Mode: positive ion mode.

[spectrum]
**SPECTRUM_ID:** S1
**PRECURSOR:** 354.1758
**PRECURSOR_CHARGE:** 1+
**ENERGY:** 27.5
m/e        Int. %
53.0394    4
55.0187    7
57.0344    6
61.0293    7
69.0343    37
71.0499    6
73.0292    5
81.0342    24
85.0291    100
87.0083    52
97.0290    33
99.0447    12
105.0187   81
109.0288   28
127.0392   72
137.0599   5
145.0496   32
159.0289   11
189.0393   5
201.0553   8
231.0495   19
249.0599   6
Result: Ion C14H28NO9+, likely [M+NH4]+ of C14H24O9; structure open. Likely class: Fatty Acyls.
Assigned peaks: 189.0393 C7H9O6+ | 159.0289 C6H7O5+ | 145.0496 C6H9O4+ | 137.0599 C8H9O2+ | 127.0392 C6H7O3+ | 109.0288 C6H5O2+ | 105.0187 C3H5O4+ | 99.0447 C5H7O2+ | 97.0290 C5H5O2+ | 87.0083 C3H3O3+ | 85.0291 C4H5O2+ | 81.0342 C5H5O+ | 73.0292 C3H5O2+ | 71.0499 C4H7O+ | 69.0343 C4H5O+ | 61.0293 C2H5O2+ | 57.0344 C3H5O+ | 55.0187 C3H3O+ | 53.0394 C4H5+
Structure candidates for C14H24O9 [M+NH4]+, most likely first: CC(C)CCOC1OC(COC(=O)CC(=O)O)C(O)C(O)C1O (in silico) 0.07 | CCCCCOC1OC(COC(=O)CC(=O)O)C(O)C(O)C1O (in silico) 0.05 | not listed 0.88

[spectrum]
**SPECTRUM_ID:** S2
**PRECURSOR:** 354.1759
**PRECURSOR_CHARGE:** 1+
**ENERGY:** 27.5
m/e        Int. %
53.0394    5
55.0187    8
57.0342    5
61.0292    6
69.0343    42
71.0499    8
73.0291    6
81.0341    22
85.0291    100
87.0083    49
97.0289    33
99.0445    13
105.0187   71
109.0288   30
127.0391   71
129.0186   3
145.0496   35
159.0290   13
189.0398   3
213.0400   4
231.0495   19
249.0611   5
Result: Ion C14H28NO9+, likely [M+NH4]+ of C14H24O9; structure open. Likely class: Fatty Acyls.
Assigned peaks: 159.0290 C6H7O5+ | 145.0496 C6H9O4+ | 127.0391 C6H7O3+ | 109.0288 C6H5O2+ | 105.0187 C3H5O4+ | 99.0445 C5H7O2+ | 97.0289 C5H5O2+ | 87.0083 C3H3O3+ | 85.0291 C4H5O2+ | 81.0341 C5H5O+ | 73.0291 C3H5O2+ | 71.0499 C4H7O+ | 69.0343 C4H5O+ | 61.0292 C2H5O2+ | 57.0342 C3H5O+ | 55.0187 C3H3O+ | 53.0394 C4H5+
Structure candidates for C14H24O9 [M+NH4]+, most likely first: CC(C)CCOC1OC(COC(=O)CC(=O)O)C(O)C(O)C1O (in silico) 0.07 | CCCCCOC1OC(COC(=O)CC(=O)O)C(O)C(O)C1O (in silico) 0.05 | not listed 0.88

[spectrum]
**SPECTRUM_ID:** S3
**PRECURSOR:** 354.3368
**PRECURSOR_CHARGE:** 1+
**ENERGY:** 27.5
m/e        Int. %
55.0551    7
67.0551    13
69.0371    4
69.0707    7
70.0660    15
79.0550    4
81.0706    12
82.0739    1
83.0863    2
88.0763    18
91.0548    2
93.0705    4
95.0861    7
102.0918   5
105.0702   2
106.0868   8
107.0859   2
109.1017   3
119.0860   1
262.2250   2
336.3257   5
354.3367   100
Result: The ion is C22H44NO2+.
Assigned peaks: 354.3367 C22H44NO2+ precursor | 119.0860 C9H11+ | 109.1017 C8H13+ | 107.0859 C8H11+ | 106.0868 C4H12NO2+ | 105.0702 C8H9+ | 102.0918 C5H12NO+ | 95.0861 C7H11+ | 93.0705 C7H9+ | 91.0548 C7H7+ | 88.0763 C4H10NO+ | 83.0863 C6H11+ | 81.0706 C6H9+ | 79.0550 C6H7+ | 70.0660 C4H8N+ | 69.0707 C5H9+ | 67.0551 C5H7+ | 55.0551 C4H7+
Structure candidates for C22H43NO2 [M+H]+, most likely first: CCCCCC=CCC=CCCCCCCCCN(CCO)CCO 0.32 | not listed 0.68

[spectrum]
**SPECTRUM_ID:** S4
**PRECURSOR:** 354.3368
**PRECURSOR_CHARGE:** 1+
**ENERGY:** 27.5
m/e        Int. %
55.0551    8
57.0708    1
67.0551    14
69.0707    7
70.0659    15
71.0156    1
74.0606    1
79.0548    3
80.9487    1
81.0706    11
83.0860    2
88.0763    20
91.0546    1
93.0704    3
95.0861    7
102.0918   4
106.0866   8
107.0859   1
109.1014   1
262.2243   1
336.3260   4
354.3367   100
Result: The ion is C22H44NO2+.
Assigned peaks: 354.3367 C22H44NO2+ precursor | 336.3260 C22H42NO+ loss of H2O | 109.1014 C8H13+ | 107.0859 C8H11+ | 106.0866 C4H12NO2+ | 102.0918 C5H12NO+ | 95.0861 C7H11+ | 93.0704 C7H9+ | 91.0546 C7H7+ | 88.0763 C4H10NO+ | 83.0860 C6H11+ | 81.0706 C6H9+ | 79.0548 C6H7+ | 74.0606 C3H8NO+ | 70.0659 C4H8N+ | 69.0707 C5H9+ | 67.0551 C5H7+ | 57.0708 C4H9+ | 55.0551 C4H7+
Structure candidates for C22H43NO2 [M+H]+, most likely first: CCCCCC=CCC=CCCCCCCCCN(CCO)CCO 0.32 | not listed 0.68

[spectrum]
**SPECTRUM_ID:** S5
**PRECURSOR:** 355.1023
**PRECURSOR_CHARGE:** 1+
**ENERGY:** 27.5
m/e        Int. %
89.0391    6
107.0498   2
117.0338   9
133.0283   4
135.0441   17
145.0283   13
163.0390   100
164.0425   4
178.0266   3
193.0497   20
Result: Level 2: Chlorogenic Acid | C16H18O9 | [M+H]+ | O=C(C=Cc1ccc(O)c(O)c1)OC1CC(O)(C(=O)O)CC(O)C1O Ambiguous: Cryptochlorogenic acid (O=C(C=Cc1ccc(O)c(O)c1)OC1C(O)CC(O)(C(=O)O)CC1O) fits too.
Assigned peaks: 163.0390 C9H7O3+ | 145.0283 C9H5O2+ | 135.0441 C8H7O2+ | 117.0338 C8H5O+ | 107.0498 C7H7O+ | 89.0391 C7H5+

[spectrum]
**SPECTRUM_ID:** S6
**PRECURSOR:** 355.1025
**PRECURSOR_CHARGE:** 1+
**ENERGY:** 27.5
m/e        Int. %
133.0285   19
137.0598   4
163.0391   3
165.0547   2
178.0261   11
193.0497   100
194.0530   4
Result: Scopolin, C16H18O9, [M+H]+, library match (level 2). SMILES COc1cc2ccc(=O)oc2cc1OC1OC(CO)C(O)C(O)C1O Regioisomers cannot be ruled out by MS2. Compound class: Coumarins and derivatives.
Assigned peaks: 193.0497 C10H9O4+ | 178.0261 C9H6O4+• | 165.0547 C9H9O3+ | 137.0598 C8H9O2+ | 133.0285 C8H5O2+

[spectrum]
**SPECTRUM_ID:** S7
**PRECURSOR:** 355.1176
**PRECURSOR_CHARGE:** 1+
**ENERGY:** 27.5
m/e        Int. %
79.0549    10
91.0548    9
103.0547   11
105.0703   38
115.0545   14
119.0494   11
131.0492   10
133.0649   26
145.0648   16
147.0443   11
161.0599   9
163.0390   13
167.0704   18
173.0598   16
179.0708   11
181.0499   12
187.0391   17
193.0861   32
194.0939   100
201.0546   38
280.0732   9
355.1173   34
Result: Ion C20H19O6+, likely [M+H]+ of C20H18O6; structure open.
Assigned peaks: 355.1173 C20H19O6+ precursor | 201.0546 C12H9O3+ | 194.0939 C11H14O3+• | 193.0861 C11H13O3+ | 187.0391 C11H7O3+ | 181.0499 C9H9O4+ | 179.0708 C10H11O3+ | 173.0598 C11H9O2+ | 167.0704 C9H11O3+ | 163.0390 C9H7O3+ | 161.0599 C10H9O2+ | 147.0443 C9H7O2+ | 145.0648 C10H9O+ | 133.0649 C9H9O+ | 131.0492 C9H7O+ | 119.0494 C8H7O+ | 115.0545 C9H7+ | 105.0703 C8H9+ | 103.0547 C8H7+ | 91.0548 C7H7+ | 79.0549 C6H7+

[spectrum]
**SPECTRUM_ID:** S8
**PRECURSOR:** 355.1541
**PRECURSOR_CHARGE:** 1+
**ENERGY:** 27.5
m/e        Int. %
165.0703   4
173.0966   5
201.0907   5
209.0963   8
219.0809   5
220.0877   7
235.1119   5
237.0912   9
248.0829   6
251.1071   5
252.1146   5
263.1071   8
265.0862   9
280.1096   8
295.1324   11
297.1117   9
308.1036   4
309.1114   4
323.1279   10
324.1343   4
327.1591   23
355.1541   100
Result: The ion is C21H23O5+.
Assigned peaks: 355.1541 C21H23O5+ precursor | 327.1591 C20H23O4+ loss of CO | 323.1279 C20H19O4+ loss of CH4O | 280.1096 C18H16O3+• | 265.0862 C17H13O3+ loss of C4H10O2 | 263.1071 C18H15O2+ loss of C3H8O3 | 252.1146 C17H16O2+• | 251.1071 C17H15O2+ | 248.0829 C17H12O2+• | 237.0912 C16H13O2+ | 235.1119 C17H15O+ | 219.0809 C16H11O+ | 209.0963 C15H13O+ | 201.0907 C13H13O2+ | 173.0966 C12H13O+ | 165.0703 C13H9+

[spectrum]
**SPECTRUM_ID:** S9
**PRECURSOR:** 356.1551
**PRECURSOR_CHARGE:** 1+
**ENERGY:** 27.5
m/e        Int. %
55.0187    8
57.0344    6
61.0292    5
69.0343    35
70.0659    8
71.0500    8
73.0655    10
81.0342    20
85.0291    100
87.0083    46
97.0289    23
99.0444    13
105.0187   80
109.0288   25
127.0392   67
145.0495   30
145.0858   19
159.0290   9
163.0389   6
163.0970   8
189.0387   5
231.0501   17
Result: Ion C13H26NO10+, likely [M+NH4]+ of C13H22O10; structure open.
Assigned peaks: 163.0970 C7H15O4+ | 163.0389 C9H7O3+ | 159.0290 C6H7O5+ | 145.0858 C7H13O3+ | 145.0495 C6H9O4+ | 127.0392 C6H7O3+ | 109.0288 C6H5O2+ | 105.0187 C3H5O4+ | 99.0444 C5H7O2+ | 97.0289 C5H5O2+ | 87.0083 C3H3O3+ | 85.0291 C4H5O2+ | 81.0342 C5H5O+ | 73.0655 C4H9O+ | 71.0500 C4H7O+ | 69.0343 C4H5O+ | 61.0292 C2H5O2+ | 57.0344 C3H5O+ | 55.0187 C3H3O+

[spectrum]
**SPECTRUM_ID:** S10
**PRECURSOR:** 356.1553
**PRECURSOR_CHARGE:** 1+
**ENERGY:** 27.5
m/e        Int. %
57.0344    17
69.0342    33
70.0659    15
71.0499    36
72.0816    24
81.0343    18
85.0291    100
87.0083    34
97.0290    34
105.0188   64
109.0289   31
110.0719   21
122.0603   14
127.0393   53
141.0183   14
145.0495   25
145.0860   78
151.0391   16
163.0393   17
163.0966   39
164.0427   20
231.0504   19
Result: The ion is C13H26NO10+.
Assigned peaks: 163.0966 C7H15O4+ | 163.0393 C9H7O3+ | 151.0391 C8H7O3+ | 145.0860 C7H13O3+ | 145.0495 C6H9O4+ | 141.0183 C6H5O4+ | 127.0393 C6H7O3+ | 109.0289 C6H5O2+ | 105.0188 C3H5O4+ | 97.0290 C5H5O2+ | 87.0083 C3H3O3+ | 85.0291 C4H5O2+ | 81.0343 C5H5O+ | 71.0499 C4H7O+ | 69.0342 C4H5O+ | 57.0344 C3H5O+

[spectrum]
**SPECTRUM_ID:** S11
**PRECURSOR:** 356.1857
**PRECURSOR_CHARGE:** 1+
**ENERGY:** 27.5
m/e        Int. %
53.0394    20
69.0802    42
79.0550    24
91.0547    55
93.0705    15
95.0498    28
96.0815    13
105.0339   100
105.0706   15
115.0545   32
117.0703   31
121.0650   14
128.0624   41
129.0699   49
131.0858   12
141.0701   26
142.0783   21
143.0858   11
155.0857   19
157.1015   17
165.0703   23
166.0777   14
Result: The ion is C21H26NO4+.
Assigned peaks: 166.0777 C13H10+• | 165.0703 C13H9+ | 157.1015 C12H13+ | 155.0857 C12H11+ | 143.0858 C11H11+ | 142.0783 C11H10+• | 141.0701 C11H9+ | 131.0858 C10H11+ | 129.0699 C10H9+ | 128.0624 C10H8+• | 121.0650 C8H9O+ | 117.0703 C9H9+ | 115.0545 C9H7+ | 105.0706 C8H9+ | 105.0339 C7H5O+ | 95.0498 C6H7O+ | 93.0705 C7H9+ | 91.0547 C7H7+ | 79.0550 C6H7+ | 53.0394 C4H5+

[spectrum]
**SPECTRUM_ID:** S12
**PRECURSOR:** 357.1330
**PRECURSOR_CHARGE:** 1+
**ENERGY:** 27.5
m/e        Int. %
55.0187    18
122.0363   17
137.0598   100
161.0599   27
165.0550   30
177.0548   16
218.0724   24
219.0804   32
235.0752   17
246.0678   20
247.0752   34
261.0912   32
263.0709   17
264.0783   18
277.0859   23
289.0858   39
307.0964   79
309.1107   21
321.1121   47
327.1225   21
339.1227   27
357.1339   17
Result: The ion is best explained as C20H21O6+.
Assigned peaks: 357.1339 C20H21O6+ precursor | 339.1227 C20H19O5+ loss of H2O | 327.1225 C19H19O5+ loss of CH2O | 321.1121 C20H17O4+ loss of 2 H2O | 307.0964 C19H15O4+ loss of CH6O2 | 289.0858 C19H13O3+ loss of CH8O3 | 277.0859 C18H13O3+ loss of C2H8O3 | 264.0783 C17H12O3+• | 263.0709 C17H11O3+ loss of C3H10O3 | 261.0912 C18H13O2+ loss of C2H8O4 | 247.0752 C17H11O2+ | 246.0678 C17H10O2+• | 235.0752 C16H11O2+ | 219.0804 C16H11O+ | 218.0724 C16H10O+• | 177.0548 C10H9O3+ | 165.0550 C9H9O3+ | 161.0599 C10H9O2+ | 137.0598 C8H9O2+ | 122.0363 C7H6O2+• | 55.0187 C3H3O+

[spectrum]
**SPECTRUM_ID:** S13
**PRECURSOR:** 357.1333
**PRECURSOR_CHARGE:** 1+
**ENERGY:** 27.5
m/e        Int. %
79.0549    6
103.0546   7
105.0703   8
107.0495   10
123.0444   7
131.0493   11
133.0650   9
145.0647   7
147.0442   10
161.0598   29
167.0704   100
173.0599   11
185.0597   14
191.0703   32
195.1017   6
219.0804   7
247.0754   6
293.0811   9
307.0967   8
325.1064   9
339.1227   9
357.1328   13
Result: The ion is C20H21O6+.
Assigned peaks: 357.1328 C20H21O6+ precursor | 339.1227 C20H19O5+ loss of H2O | 307.0967 C19H15O4+ loss of CH6O2 | 293.0811 C18H13O4+ loss of C2H8O2 | 247.0754 C17H11O2+ | 219.0804 C16H11O+ | 195.1017 C11H15O3+ | 191.0703 C11H11O3+ | 185.0597 C12H9O2+ | 173.0599 C11H9O2+ | 167.0704 C9H11O3+ | 161.0598 C10H9O2+ | 147.0442 C9H7O2+ | 145.0647 C10H9O+ | 133.0650 C9H9O+ | 131.0493 C9H7O+ | 123.0444 C7H7O2+ | 107.0495 C7H7O+ | 105.0703 C8H9+ | 103.0546 C8H7+ | 79.0549 C6H7+

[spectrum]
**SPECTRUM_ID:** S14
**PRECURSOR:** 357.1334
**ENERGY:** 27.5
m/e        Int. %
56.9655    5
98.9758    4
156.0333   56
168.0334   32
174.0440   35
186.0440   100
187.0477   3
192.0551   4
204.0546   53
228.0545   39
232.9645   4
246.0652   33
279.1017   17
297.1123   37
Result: No confident match or formula.

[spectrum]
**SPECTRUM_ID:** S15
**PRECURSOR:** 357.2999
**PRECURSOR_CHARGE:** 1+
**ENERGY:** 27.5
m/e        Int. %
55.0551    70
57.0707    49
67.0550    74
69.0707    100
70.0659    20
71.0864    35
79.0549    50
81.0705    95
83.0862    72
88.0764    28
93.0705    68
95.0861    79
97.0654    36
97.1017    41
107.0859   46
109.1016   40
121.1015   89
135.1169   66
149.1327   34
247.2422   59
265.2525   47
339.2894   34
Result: MG 18:1, C21H40O4, [M+H]+ (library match). Double-bond position and branching are not determined. Class: monoacylglycerol.
Assigned peaks: 339.2894 C21H39O3+ loss of H2O | 265.2525 C18H33O+ loss of C3H8O3 | 247.2422 C18H31+ | 149.1327 C11H17+ | 135.1169 C10H15+ | 121.1015 C9H13+ | 109.1016 C8H13+ | 107.0859 C8H11+ | 97.1017 C7H13+ | 97.0654 C6H9O+ | 95.0861 C7H11+ | 93.0705 C7H9+ | 83.0862 C6H11+ | 81.0705 C6H9+ | 79.0549 C6H7+ | 71.0864 C5H11+ | 69.0707 C5H9+ | 67.0550 C5H7+ | 57.0707 C4H9+ | 55.0551 C4H7+

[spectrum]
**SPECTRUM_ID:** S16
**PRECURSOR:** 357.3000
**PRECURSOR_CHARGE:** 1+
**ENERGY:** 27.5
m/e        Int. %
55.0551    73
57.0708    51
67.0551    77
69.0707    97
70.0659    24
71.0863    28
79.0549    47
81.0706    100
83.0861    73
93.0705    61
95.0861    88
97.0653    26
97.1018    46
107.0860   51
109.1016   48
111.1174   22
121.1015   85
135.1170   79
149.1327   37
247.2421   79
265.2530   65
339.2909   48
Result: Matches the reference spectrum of MG 18:1: C21H40O4, ion [M+H]+. Class: monoacylglycerol.
Assigned peaks: 339.2909 C21H39O3+ loss of H2O | 265.2530 C18H33O+ loss of C3H8O3 | 247.2421 C18H31+ | 149.1327 C11H17+ | 135.1170 C10H15+ | 121.1015 C9H13+ | 111.1174 C8H15+ | 109.1016 C8H13+ | 107.0860 C8H11+ | 97.1018 C7H13+ | 97.0653 C6H9O+ | 95.0861 C7H11+ | 93.0705 C7H9+ | 83.0861 C6H11+ | 81.0706 C6H9+ | 79.0549 C6H7+ | 71.0863 C5H11+ | 69.0707 C5H9+ | 67.0551 C5H7+ | 57.0708 C4H9+ | 55.0551 C4H7+

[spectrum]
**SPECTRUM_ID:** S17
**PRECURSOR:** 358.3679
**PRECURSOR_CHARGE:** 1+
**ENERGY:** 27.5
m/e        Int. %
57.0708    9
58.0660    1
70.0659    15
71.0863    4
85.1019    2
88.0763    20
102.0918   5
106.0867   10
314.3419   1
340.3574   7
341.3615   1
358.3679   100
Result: The ion is C22H48NO2+.
Assigned peaks: 358.3679 C22H48NO2+ precursor | 340.3574 C22H46NO+ loss of H2O | 85.1019 C6H13+ | 71.0863 C5H11+ | 57.0708 C4H9+

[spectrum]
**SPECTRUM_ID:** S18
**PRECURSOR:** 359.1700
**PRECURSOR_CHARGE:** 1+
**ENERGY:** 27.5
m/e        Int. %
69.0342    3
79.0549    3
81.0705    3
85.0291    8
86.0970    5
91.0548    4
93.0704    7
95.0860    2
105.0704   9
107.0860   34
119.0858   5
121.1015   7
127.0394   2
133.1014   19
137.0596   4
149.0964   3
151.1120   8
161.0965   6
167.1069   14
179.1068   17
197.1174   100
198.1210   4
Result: Ion C17H27O8+, likely [M+H]+ of C17H26O8; structure open.
Assigned peaks: 197.1174 C11H17O3+ | 179.1068 C11H15O2+ | 167.1069 C10H15O2+ | 161.0965 C11H13O+ | 151.1120 C10H15O+ | 137.0596 C8H9O2+ | 133.1014 C10H13+ | 121.1015 C9H13+ | 119.0858 C9H11+ | 107.0860 C8H11+ | 105.0704 C8H9+ | 93.0704 C7H9+ | 85.0291 C4H5O2+

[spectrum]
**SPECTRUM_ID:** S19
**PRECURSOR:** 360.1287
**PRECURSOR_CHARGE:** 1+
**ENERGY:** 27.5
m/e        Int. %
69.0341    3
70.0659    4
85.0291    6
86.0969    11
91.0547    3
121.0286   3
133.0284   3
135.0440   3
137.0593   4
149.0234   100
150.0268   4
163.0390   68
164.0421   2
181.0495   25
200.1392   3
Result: Ion C15H22NO9+, likely [M+NH4]+ of C15H18O9; structure open. Likely class: Organooxygen compounds.
Assigned peaks: 181.0495 C9H9O4+ | 163.0390 C9H7O3+ | 149.0234 C8H5O3+ | 85.0291 C4H5O2+
Structure candidates for C15H18O9 [M+NH4]+, most likely first: COC(=O)c1ccccc1C(=O)OC1OC(CO)C(O)C(O)C1O (in silico) 0.15 | not listed 0.85

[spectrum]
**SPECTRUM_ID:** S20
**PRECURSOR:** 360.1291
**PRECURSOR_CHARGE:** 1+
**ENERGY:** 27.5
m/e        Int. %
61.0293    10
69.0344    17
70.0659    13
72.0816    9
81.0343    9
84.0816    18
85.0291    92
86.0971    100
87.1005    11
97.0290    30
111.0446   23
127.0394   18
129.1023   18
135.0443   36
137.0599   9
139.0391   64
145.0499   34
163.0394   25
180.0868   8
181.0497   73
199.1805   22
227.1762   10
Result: The ion is C15H22NO9+.
Assigned peaks: 181.0497 C9H9O4+ | 180.0868 C6H14NO5+ | 163.0394 C9H7O3+ | 145.0499 C6H9O4+ | 139.0391 C7H7O3+ | 137.0599 C8H9O2+ | 135.0443 C8H7O2+ | 127.0394 C6H7O3+ | 111.0446 C6H7O2+ | 97.0290 C5H5O2+ | 85.0291 C4H5O2+ | 81.0343 C5H5O+ | 69.0344 C4H5O+ | 61.0293 C2H5O2+

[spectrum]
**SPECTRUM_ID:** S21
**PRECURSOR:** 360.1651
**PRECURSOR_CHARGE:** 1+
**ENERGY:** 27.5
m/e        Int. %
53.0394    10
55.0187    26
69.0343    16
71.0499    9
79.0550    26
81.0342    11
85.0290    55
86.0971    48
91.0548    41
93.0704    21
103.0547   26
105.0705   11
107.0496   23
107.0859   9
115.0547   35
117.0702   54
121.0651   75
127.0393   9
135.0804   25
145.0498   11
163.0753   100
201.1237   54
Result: The ion is C16H26NO8+.
Assigned peaks: 163.0753 C10H11O2+ | 145.0498 C6H9O4+ | 135.0804 C9H11O+ | 127.0393 C6H7O3+ | 121.0651 C8H9O+ | 117.0702 C9H9+ | 115.0547 C9H7+ | 107.0859 C8H11+ | 107.0496 C7H7O+ | 105.0705 C8H9+ | 103.0547 C8H7+ | 93.0704 C7H9+ | 91.0548 C7H7+ | 85.0290 C4H5O2+ | 81.0342 C5H5O+ | 79.0550 C6H7+ | 71.0499 C4H7O+ | 69.0343 C4H5O+ | 55.0187 C3H3O+ | 53.0394 C4H5+

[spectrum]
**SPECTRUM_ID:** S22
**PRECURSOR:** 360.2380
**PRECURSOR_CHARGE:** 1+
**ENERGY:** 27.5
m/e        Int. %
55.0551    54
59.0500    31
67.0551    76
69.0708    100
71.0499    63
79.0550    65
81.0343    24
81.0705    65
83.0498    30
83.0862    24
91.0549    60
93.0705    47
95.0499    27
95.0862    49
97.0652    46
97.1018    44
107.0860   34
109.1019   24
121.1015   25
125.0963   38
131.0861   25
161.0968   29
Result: Ion C18H34NO6+, likely [M+NH4]+ of C18H30O6; structure open.
Assigned peaks: 161.0968 C11H13O+ | 131.0861 C10H11+ | 125.0963 C8H13O+ | 121.1015 C9H13+ | 109.1019 C8H13+ | 107.0860 C8H11+ | 97.1018 C7H13+ | 97.0652 C6H9O+ | 95.0862 C7H11+ | 95.0499 C6H7O+ | 93.0705 C7H9+ | 91.0549 C7H7+ | 83.0862 C6H11+ | 83.0498 C5H7O+ | 81.0705 C6H9+ | 81.0343 C5H5O+ | 79.0550 C6H7+ | 71.0499 C4H7O+ | 69.0708 C5H9+ | 67.0551 C5H7+ | 59.0500 C3H7O+ | 55.0551 C4H7+

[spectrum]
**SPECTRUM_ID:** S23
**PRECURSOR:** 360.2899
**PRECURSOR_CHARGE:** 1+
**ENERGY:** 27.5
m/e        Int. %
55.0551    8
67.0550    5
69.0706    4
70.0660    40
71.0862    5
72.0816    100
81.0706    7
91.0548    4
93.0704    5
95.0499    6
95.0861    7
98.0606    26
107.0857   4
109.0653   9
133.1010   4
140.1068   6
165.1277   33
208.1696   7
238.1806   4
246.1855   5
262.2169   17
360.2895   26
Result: The ion is C23H38NO2+.
Assigned peaks: 360.2895 C23H38NO2+ precursor | 262.2169 C17H28NO+ loss of C6H10O | 246.1855 C16H24NO+ | 238.1806 C14H24NO2+ | 208.1696 C13H22NO+ | 165.1277 C11H17O+ | 140.1068 C8H14NO+ | 133.1010 C10H13+ | 109.0653 C7H9O+ | 107.0857 C8H11+ | 98.0606 C5H8NO+ | 95.0861 C7H11+ | 95.0499 C6H7O+ | 93.0704 C7H9+ | 91.0548 C7H7+ | 81.0706 C6H9+ | 72.0816 C4H10N+ | 71.0862 C5H11+ | 70.0660 C4H8N+ | 69.0706 C5H9+ | 67.0550 C5H7+ | 55.0551 C4H7+

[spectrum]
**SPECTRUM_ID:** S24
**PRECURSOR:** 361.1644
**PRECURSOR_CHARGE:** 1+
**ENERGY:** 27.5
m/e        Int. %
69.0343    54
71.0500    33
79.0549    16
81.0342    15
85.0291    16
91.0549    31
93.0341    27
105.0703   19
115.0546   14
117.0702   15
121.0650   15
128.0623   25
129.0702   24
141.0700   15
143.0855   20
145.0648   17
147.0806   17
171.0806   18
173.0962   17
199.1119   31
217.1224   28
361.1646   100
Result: The ion is C20H25O6+.
Assigned peaks: 361.1646 C20H25O6+ precursor | 217.1224 C14H17O2+ | 199.1119 C14H15O+ | 173.0962 C12H13O+ | 171.0806 C12H11O+ | 147.0806 C10H11O+ | 145.0648 C10H9O+ | 143.0855 C11H11+ | 141.0700 C11H9+ | 129.0702 C10H9+ | 128.0623 C10H8+• | 121.0650 C8H9O+ | 117.0702 C9H9+ | 115.0546 C9H7+ | 105.0703 C8H9+ | 93.0341 C6H5O+ | 91.0549 C7H7+ | 85.0291 C4H5O2+ | 81.0342 C5H5O+ | 79.0549 C6H7+ | 71.0500 C4H7O+ | 69.0343 C4H5O+

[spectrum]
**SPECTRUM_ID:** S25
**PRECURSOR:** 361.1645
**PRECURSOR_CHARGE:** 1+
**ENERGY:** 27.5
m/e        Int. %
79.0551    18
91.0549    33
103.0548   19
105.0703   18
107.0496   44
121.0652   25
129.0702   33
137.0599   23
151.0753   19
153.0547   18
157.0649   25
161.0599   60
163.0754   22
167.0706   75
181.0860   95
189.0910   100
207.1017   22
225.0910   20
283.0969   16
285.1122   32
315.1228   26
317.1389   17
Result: The ion is C20H25O6+.
Assigned peaks: 317.1389 C18H21O5+ loss of C2H4O | 315.1228 C18H19O5+ loss of C2H6O | 285.1122 C17H17O4+ loss of C3H8O2 | 283.0969 C17H15O4+ loss of C3H10O2 | 225.0910 C15H13O2+ | 207.1017 C12H15O3+ | 189.0910 C12H13O2+ | 181.0860 C10H13O3+ | 167.0706 C9H11O3+ | 163.0754 C10H11O2+ | 161.0599 C10H9O2+ | 157.0649 C11H9O+ | 153.0547 C8H9O3+ | 151.0753 C9H11O2+ | 137.0599 C8H9O2+ | 129.0702 C10H9+ | 121.0652 C8H9O+ | 107.0496 C7H7O+ | 105.0703 C8H9+ | 103.0548 C8H7+ | 91.0549 C7H7+ | 79.0551 C6H7+

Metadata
Study organism: Platycodon grandiflorus
MS platform: Q Exactive
Title: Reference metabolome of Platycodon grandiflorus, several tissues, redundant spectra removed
